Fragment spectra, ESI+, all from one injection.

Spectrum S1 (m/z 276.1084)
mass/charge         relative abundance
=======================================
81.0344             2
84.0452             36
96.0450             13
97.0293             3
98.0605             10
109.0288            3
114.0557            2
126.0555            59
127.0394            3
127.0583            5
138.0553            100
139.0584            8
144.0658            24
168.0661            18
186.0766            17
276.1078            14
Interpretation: Ion formula C11H18NO7+; adduct and structure open. Likely class: Organooxygen compounds. Confidence 1.00. Retention time: 0.4 min.
Peak assignments: 276.1078 C11H18NO7+ (precursor) | 186.0766 C8H12NO4+ (C3H6O3 lost) | 168.0661 C8H10NO3+ (C3H8O4 lost) | 144.0658 C6H10NO3+ (C5H8O4 lost) | 138.0553 C7H8NO2+ (C4H10O5 lost) | 126.0555 C6H8NO2+ (C5H10O5 lost) | 98.0605 C5H8NO+ (C6H10O6 lost) | 96.0450 C5H6NO+ (C6H12O6 lost) | 84.0452 C4H6NO+ (C7H12O6 lost)

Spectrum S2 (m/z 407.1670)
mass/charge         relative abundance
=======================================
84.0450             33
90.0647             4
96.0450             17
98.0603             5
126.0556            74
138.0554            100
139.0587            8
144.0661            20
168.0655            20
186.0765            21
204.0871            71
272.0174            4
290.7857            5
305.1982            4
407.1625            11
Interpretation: Ion formula C16H27N2O10+; adduct and structure open. Likely class: Organooxygen compounds. Confidence 1.00. Retention time: 0.5 min.
Peak assignments: 204.0871 C8H14NO5+ | 186.0765 C8H12NO4+ | 168.0655 C8H10NO3+ | 144.0661 C6H10NO3+ | 138.0554 C7H8NO2+ | 126.0556 C6H8NO2+ | 98.0603 C5H8NO+ | 96.0450 C5H6NO+ | 84.0450 C4H6NO+

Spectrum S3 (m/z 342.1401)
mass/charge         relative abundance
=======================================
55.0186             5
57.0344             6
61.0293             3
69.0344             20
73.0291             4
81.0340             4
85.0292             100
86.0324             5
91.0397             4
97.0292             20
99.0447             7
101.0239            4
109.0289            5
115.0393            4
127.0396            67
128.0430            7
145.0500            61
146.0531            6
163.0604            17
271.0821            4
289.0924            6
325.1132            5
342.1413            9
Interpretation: Likely formula C12H20O10 ([M+NH4]+, ion C12H24NO10+). Confidence 0.98. Retention time: 0.4 min.
Peak assignments: 342.1413 C12H24NO10+ (precursor) | 271.0821 C12H15O7+ (H9NO3 lost) | 163.0604 C6H11O5+ (C6H13NO5 lost) | 145.0500 C6H9O4+ (C6H15NO6 lost) | 127.0396 C6H7O3+ | 115.0393 C5H7O3+ | 109.0289 C6H5O2+ | 101.0239 C4H5O3+ | 99.0447 C5H7O2+ | 97.0292 C5H5O2+ | 85.0292 C4H5O2+ | 73.0291 C3H5O2+ | 69.0344 C4H5O+ | 57.0344 C3H5O+ | 55.0186 C3H3O+
Chance of each structure for C12H20O10 [M+NH4]+: 0.11 bis-fructose 2',1:2,1'-dianhydride, OCC1OC2(COC3(CO2)OC(CO)C(O)C3O)C(O)C1O | 0.10 OCC1OC(O)C(O)C(O)C1OC1OC2COC(C2O)C1O | 0.10 OCC1OC2OCC3(OCC(O)C(O)C3O)OC2C(O)C1O | 0.10 OCC1OC2OC3C(OC(CO)C(O)C3O)OC2C(O)C1O | 0.09 OCC1OC2OCC3(OC(CO)C(O)C3O)OC2C(O)C1O | 0.50 other

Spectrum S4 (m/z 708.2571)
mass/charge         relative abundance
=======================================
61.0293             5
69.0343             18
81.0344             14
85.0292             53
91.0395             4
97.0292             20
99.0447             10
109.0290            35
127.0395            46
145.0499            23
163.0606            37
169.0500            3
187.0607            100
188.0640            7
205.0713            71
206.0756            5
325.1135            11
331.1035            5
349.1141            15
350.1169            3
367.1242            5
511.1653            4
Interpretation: Likely formula C26H42O21 ([M+NH4]+, ion C26H46NO21+). Likely class: Organooxygen compounds. Confidence 0.99. Retention time: 0.5 min.
Peak assignments: 349.1141 C14H21O10+ | 331.1035 C14H19O9+ | 205.0713 C8H13O6+ | 187.0607 C8H11O5+ | 163.0606 C6H11O5+ | 145.0499 C6H9O4+ | 127.0395 C6H7O3+ | 109.0290 C6H5O2+ | 99.0447 C5H7O2+ | 97.0292 C5H5O2+ | 85.0292 C4H5O2+ | 81.0344 C5H5O+ | 69.0343 C4H5O+ | 61.0293 C2H5O2+

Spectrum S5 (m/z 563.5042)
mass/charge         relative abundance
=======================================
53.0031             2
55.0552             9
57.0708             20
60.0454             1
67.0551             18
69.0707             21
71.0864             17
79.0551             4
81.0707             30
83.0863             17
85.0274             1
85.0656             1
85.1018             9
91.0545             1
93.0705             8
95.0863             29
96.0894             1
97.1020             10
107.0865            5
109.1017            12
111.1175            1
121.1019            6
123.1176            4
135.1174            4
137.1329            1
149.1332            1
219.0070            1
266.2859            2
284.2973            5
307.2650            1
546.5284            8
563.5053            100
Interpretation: Likely formula C36H68O5 ([M+H-H2O]+, ion C36H67O4+). Likely class: Glycerolipids. Confidence 0.95. Retention time: 0.4 min.
Peak assignments: 563.5053 C36H67O4+ (precursor) | 307.2650 C20H35O2+ | 137.1329 C10H17+ | 135.1174 C10H15+ | 123.1176 C9H15+ | 121.1019 C9H13+ | 111.1175 C8H15+ | 109.1017 C8H13+ | 107.0865 C8H11+ | 97.1020 C7H13+ | 95.0863 C7H11+ | 93.0705 C7H9+ | 85.1018 C6H13+ | 83.0863 C6H11+ | 81.0707 C6H9+ | 79.0551 C6H7+ | 71.0864 C5H11+ | 69.0707 C5H9+ | 67.0551 C5H7+ | 57.0708 C4H9+ | 55.0552 C4H7+ | 53.0031 C3HO+

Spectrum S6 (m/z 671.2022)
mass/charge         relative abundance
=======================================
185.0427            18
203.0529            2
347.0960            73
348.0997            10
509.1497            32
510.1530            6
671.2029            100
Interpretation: Ion formula C24H40NaO20+; adduct and structure open. Confidence 0.99. Retention time: 0.4 min.
Peak assignments: 671.2029 C24H40NaO20+ (precursor) | 509.1497 C18H30NaO15+ (C6H10O5 lost) | 347.0960 C12H20NaO10+ | 185.0427 C6H10NaO5+

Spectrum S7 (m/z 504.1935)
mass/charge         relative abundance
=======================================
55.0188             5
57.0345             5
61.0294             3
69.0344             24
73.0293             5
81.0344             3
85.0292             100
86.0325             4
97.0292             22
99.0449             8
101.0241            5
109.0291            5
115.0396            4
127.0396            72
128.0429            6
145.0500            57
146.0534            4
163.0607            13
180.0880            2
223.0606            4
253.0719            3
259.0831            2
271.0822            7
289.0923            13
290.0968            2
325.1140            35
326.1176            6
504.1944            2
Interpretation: Likely formula C18H30O15 ([M+NH4]+, ion C18H34NO15+). Likely class: Organooxygen compounds. Confidence 0.98. Retention time: 0.4 min.
Peak assignments: 504.1944 C18H34NO15+ (precursor) | 325.1140 C12H21O10+ (C6H13NO5 lost) | 271.0822 C12H15O7+ | 223.0606 C11H11O5+ | 163.0607 C6H11O5+ | 145.0500 C6H9O4+ | 127.0396 C6H7O3+ | 115.0396 C5H7O3+ | 109.0291 C6H5O2+ | 101.0241 C4H5O3+ | 99.0449 C5H7O2+ | 97.0292 C5H5O2+ | 85.0292 C4H5O2+ | 73.0293 C3H5O2+ | 69.0344 C4H5O+ | 57.0345 C3H5O+ | 55.0188 C3H3O+

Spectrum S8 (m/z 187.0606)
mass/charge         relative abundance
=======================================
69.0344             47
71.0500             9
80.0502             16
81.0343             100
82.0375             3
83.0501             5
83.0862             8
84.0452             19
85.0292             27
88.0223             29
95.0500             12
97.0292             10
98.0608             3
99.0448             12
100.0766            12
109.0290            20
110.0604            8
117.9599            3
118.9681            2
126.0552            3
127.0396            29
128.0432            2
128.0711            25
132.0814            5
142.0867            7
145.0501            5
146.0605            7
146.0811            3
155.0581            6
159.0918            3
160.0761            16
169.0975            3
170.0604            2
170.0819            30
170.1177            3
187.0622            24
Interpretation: Ion formula C8H11O5+; adduct and structure open. Confidence 0.94. Retention time: 0.4 min.
Peak assignments: 187.0622 C8H11O5+ (precursor) | 145.0501 C6H9O4+ (C2H2O lost) | 127.0396 C6H7O3+ (C2H4O2 lost) | 109.0290 C6H5O2+ (C2H6O3 lost) | 99.0448 C5H7O2+ (C3H4O3 lost) | 97.0292 C5H5O2+ (C3H6O3 lost) | 95.0500 C6H7O+ (C2H4O4 lost) | 85.0292 C4H5O2+ (C4H6O3 lost) | 83.0501 C5H7O+ (C3H4O4 lost) | 81.0343 C5H5O+ (C3H6O4 lost) | 71.0500 C4H7O+ (C4H4O4 lost) | 69.0344 C4H5O+ (C4H6O4 lost)
Chance of each structure for C8H12O6 [M+H-H2O]+: 0.13 CC(=O)OC1C(O)C2COC(O2)C1O | 0.12 CC(=O)OC1C2OCC(O2)C(O)C1O | 0.75 other

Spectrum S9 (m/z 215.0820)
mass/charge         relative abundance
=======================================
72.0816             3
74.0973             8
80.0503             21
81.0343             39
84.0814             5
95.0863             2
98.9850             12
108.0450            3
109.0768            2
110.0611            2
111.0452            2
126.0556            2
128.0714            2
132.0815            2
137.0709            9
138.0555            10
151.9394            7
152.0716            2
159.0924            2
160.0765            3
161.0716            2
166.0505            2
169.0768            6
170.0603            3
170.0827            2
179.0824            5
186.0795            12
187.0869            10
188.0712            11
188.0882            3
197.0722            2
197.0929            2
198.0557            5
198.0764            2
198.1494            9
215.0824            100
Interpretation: Ion formula C12H11N2O2+; adduct and structure open. Confidence 0.99. Retention time: 0.1 min.
Peak assignments: 215.0824 C12H11N2O2+ (precursor) | 198.0557 C12H8NO2+ (NH3 lost) | 197.0722 C12H9N2O+ (H2O lost) | 188.0712 C11H10NO2+ (HCN lost) | 187.0869 C11H11N2O+ (CO lost) | 186.0795 C11H10N2O+• | 170.0603 C11H8NO+ (CH3NO lost) | 169.0768 C11H9N2+ (CH2O2 lost) | 161.0716 C9H9N2O+ (C3H2O lost) | 160.0765 C10H10NO+ (C2HNO lost) | 159.0924 C10H11N2+ (C2O2 lost) | 138.0555 C7H8NO2+ (C5H3N lost) | 132.0815 C9H10N+ (C3HNO2 lost) | 126.0556 C6H8NO2+ (C6H3N lost) | 111.0452 C6H7O2+ (C6H4N2 lost) | 110.0611 C6H8NO+ (C6H3NO lost) | 108.0450 C6H6NO+ (C6H5NO lost) | 81.0343 C5H5O+ (C7H6N2O lost) | 80.0503 C5H6N+ (C7H5NO2 lost)

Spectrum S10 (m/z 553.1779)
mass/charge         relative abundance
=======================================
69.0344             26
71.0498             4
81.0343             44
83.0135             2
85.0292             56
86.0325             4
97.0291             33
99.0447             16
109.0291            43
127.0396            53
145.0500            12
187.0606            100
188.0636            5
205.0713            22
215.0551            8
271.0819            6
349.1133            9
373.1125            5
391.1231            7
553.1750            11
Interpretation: Ion formula C22H33O16+; adduct and structure open. Confidence 0.97. Retention time: 0.5 min.
Peak assignments: 553.1750 C22H33O16+ (precursor) | 271.0819 C12H15O7+ | 205.0713 C8H13O6+ | 187.0606 C8H11O5+ | 145.0500 C6H9O4+ | 127.0396 C6H7O3+ | 109.0291 C6H5O2+ | 99.0447 C5H7O2+ | 97.0291 C5H5O2+ | 85.0292 C4H5O2+ | 81.0343 C5H5O+ | 71.0498 C4H7O+ | 69.0344 C4H5O+

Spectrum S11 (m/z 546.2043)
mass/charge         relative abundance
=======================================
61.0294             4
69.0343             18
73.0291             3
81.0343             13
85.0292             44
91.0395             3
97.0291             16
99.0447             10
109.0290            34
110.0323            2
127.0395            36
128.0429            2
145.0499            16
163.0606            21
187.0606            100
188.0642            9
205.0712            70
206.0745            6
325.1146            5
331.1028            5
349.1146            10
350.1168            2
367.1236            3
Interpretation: Likely formula C20H32O16 ([M+NH4]+, ion C20H36NO16+). Confidence 0.93. Retention time: 0.5 min.
Peak assignments: 349.1146 C14H21O10+ (C6H15NO6 lost) | 325.1146 C12H21O10+ | 205.0712 C8H13O6+ | 187.0606 C8H11O5+ | 163.0606 C6H11O5+ | 145.0499 C6H9O4+ | 127.0395 C6H7O3+ | 109.0290 C6H5O2+ | 99.0447 C5H7O2+ | 97.0291 C5H5O2+ | 85.0292 C4H5O2+ | 81.0343 C5H5O+ | 69.0343 C4H5O+

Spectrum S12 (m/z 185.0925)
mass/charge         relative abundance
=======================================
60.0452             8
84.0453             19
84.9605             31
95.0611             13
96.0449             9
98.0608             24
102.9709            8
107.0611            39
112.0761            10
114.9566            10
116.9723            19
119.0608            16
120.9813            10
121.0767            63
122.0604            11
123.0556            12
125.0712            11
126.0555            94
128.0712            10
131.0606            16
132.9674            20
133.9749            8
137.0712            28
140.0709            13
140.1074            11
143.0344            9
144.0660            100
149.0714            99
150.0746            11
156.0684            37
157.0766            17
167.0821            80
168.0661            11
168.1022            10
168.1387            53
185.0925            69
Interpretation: Ion formula C8H13N2O3+; adduct and structure open. Confidence 0.99. Retention time: 0.3 min.
Peak assignments: 185.0925 C8H13N2O3+ (precursor) | 168.0661 C8H10NO3+ (NH3 lost) | 167.0821 C8H11N2O2+ (H2O lost) | 149.0714 C8H9N2O+ (2 H2O lost) | 144.0660 C6H10NO3+ (C2H3N lost) | 140.0709 C7H10NO2+ (CH3NO lost) | 137.0712 C7H9N2O+ (CH4O2 lost) | 131.0606 C8H7N2+ (3 H2O lost) | 128.0712 C6H10NO2+ (C2H3NO lost) | 126.0555 C6H8NO2+ (C2H5NO lost) | 125.0712 C6H9N2O+ (C2H4O2 lost) | 123.0556 C6H7N2O+ (C2H6O2 lost) | 122.0604 C7H8NO+ (CH5NO2 lost) | 121.0767 C7H9N2+ (CH2O2 + H2O lost) | 119.0608 C7H7N2+ (CH6O3 lost) | 112.0761 C6H10NO+ (C2H3NO2 lost) | 107.0611 C6H7N2+ (C2H6O3 lost) | 98.0608 C5H8NO+ (C3H5NO2 lost) | 96.0449 C5H6NO+ (C3H7NO2 lost) | 95.0611 C5H7N2+ (C3H6O3 lost) | 84.0453 C4H6NO+ (C4H7NO2 lost) | 60.0452 C2H6NO+ (C6H7NO2 lost)

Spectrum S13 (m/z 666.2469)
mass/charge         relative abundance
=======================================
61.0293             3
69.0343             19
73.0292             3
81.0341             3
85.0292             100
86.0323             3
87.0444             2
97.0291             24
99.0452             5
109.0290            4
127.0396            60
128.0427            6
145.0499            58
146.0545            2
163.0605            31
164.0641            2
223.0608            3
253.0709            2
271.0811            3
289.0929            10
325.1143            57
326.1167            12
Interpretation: Ion formula C24H44NO20+; adduct and structure open. Likely class: Organooxygen compounds. Confidence 1.00. Retention time: 0.4 min.
Peak assignments: 325.1143 C12H21O10+ | 289.0929 C12H17O8+ | 163.0605 C6H11O5+ | 145.0499 C6H9O4+ | 127.0396 C6H7O3+ | 99.0452 C5H7O2+ | 97.0291 C5H5O2+ | 85.0292 C4H5O2+ | 69.0343 C4H5O+

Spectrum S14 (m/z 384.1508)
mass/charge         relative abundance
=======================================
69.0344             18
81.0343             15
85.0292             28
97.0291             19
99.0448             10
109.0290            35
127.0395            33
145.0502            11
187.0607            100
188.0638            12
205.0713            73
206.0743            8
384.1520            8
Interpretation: Likely formula C14H22O11 ([M+NH4]+, ion C14H26NO11+). Confidence 0.96. Retention time: 0.5 min.
Peak assignments: 384.1520 C14H26NO11+ (precursor) | 205.0713 C8H13O6+ (C6H13NO5 lost) | 187.0607 C8H11O5+ (C6H15NO6 lost) | 145.0502 C6H9O4+ | 127.0395 C6H7O3+ | 109.0290 C6H5O2+ | 99.0448 C5H7O2+ | 97.0291 C5H5O2+ | 85.0292 C4H5O2+ | 81.0343 C5H5O+ | 69.0344 C4H5O+

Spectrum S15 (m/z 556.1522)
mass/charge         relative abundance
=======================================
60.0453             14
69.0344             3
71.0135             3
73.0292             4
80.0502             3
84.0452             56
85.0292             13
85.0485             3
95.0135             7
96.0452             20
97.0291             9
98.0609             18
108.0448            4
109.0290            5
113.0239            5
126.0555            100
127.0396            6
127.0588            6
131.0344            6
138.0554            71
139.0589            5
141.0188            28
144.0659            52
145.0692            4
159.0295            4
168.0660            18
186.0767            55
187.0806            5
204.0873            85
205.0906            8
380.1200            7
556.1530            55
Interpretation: Ion formula C20H30NO17+; adduct and structure open. Likely class: Organooxygen compounds. Confidence 0.97. Retention time: 0.4 min.
Peak assignments: 556.1530 C20H30NO17+ (precursor) | 380.1200 C14H22NO11+ (C6H8O6 lost) | 204.0873 C8H14NO5+ | 186.0767 C8H12NO4+ | 168.0660 C8H10NO3+ | 159.0295 C6H7O5+ | 144.0659 C6H10NO3+ | 141.0188 C6H5O4+ | 138.0554 C7H8NO2+ | 131.0344 C5H7O4+ | 127.0396 C6H7O3+ | 126.0555 C6H8NO2+ | 113.0239 C5H5O3+ | 109.0290 C6H5O2+ | 98.0609 C5H8NO+ | 97.0291 C5H5O2+ | 96.0452 C5H6NO+ | 95.0135 C5H3O2+ | 85.0292 C4H5O2+ | 84.0452 C4H6NO+ | 60.0453 C2H6NO+

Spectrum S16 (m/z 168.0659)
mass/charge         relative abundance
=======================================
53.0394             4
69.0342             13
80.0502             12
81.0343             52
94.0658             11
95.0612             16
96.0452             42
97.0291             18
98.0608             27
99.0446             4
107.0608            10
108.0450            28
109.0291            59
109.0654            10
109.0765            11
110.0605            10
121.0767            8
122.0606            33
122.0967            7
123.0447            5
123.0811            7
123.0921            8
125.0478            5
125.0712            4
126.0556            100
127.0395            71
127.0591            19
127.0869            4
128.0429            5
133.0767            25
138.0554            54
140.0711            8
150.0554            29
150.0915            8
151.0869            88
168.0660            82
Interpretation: Ion formula C8H10NO3+; adduct and structure open. Confidence 1.00. Retention time: 0.4 min.
Peak assignments: 168.0660 C8H10NO3+ (precursor) | 150.0554 C8H8NO2+ (H2O lost) | 140.0711 C7H10NO2+ (CO lost) | 138.0554 C7H8NO2+ (CH2O lost) | 127.0395 C6H7O3+ (C2H3N lost) | 126.0556 C6H8NO2+ (C2H2O lost) | 123.0447 C7H7O2+ (CH3NO lost) | 122.0606 C7H8NO+ (CH2O2 lost) | 110.0605 C6H8NO+ (C2H2O2 lost) | 109.0654 C7H9O+ (CHNO2 lost) | 109.0291 C6H5O2+ (C2H5NO lost) | 108.0450 C6H6NO+ (C2H4O2 lost) | 99.0446 C5H7O2+ (C3H3NO lost) | 98.0608 C5H8NO+ (C3H2O2 lost) | 97.0291 C5H5O2+ (C3H5NO lost) | 96.0452 C5H6NO+ (C3H4O2 lost) | 94.0658 C6H8N+ (C2H2O3 lost) | 81.0343 C5H5O+ (C3H5NO2 lost) | 80.0502 C5H6N+ (C3H4O3 lost) | 69.0342 C4H5O+ (C4H5NO2 lost)

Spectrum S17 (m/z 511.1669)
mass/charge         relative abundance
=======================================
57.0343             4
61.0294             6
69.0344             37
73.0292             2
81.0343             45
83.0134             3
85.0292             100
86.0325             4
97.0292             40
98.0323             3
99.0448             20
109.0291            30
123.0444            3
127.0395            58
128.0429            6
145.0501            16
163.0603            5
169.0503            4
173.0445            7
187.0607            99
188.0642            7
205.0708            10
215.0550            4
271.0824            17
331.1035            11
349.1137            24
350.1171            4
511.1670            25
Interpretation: Ion formula C20H31O15+; adduct and structure open. Confidence 0.93. Retention time: 0.5 min.
Peak assignments: 511.1670 C20H31O15+ (precursor) | 331.1035 C14H19O9+ (C6H12O6 lost) | 271.0824 C12H15O7+ | 187.0607 C8H11O5+ | 173.0445 C7H9O5+ | 169.0503 C8H9O4+ | 163.0603 C6H11O5+ | 145.0501 C6H9O4+ | 127.0395 C6H7O3+ | 109.0291 C6H5O2+ | 99.0448 C5H7O2+ | 97.0292 C5H5O2+ | 85.0292 C4H5O2+ | 81.0343 C5H5O+ | 69.0344 C4H5O+ | 61.0294 C2H5O2+ | 57.0343 C3H5O+

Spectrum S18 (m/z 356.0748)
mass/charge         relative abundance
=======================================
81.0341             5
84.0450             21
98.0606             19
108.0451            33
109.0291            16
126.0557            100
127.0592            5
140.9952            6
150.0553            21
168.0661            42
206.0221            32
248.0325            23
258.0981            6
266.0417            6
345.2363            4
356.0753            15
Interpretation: Ion formula C11H19NO10P+; adduct and structure open. Likely class: Organooxygen compounds. Confidence 0.91. Retention time: 0.5 min.
Peak assignments: 356.0753 C11H19NO10P+ (precursor) | 258.0981 C11H16NO6+ (H3PO4 lost) | 248.0325 C8H11NO6P+ (C3H8O4 lost) | 206.0221 C6H9NO5P+ (C5H10O5 lost) | 168.0661 C8H10NO3+ (C3H9O7P lost) | 150.0553 C8H8NO2+ | 140.9952 C2H6O5P+ | 126.0557 C6H8NO2+ | 109.0291 C6H5O2+ | 108.0451 C6H6NO+ | 98.0606 C5H8NO+ | 84.0450 C4H6NO+ | 81.0341 C5H5O+

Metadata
Source: Cyrtopodium glutiniferum
Mass spectrometer: Q Exactive Plus
Preparation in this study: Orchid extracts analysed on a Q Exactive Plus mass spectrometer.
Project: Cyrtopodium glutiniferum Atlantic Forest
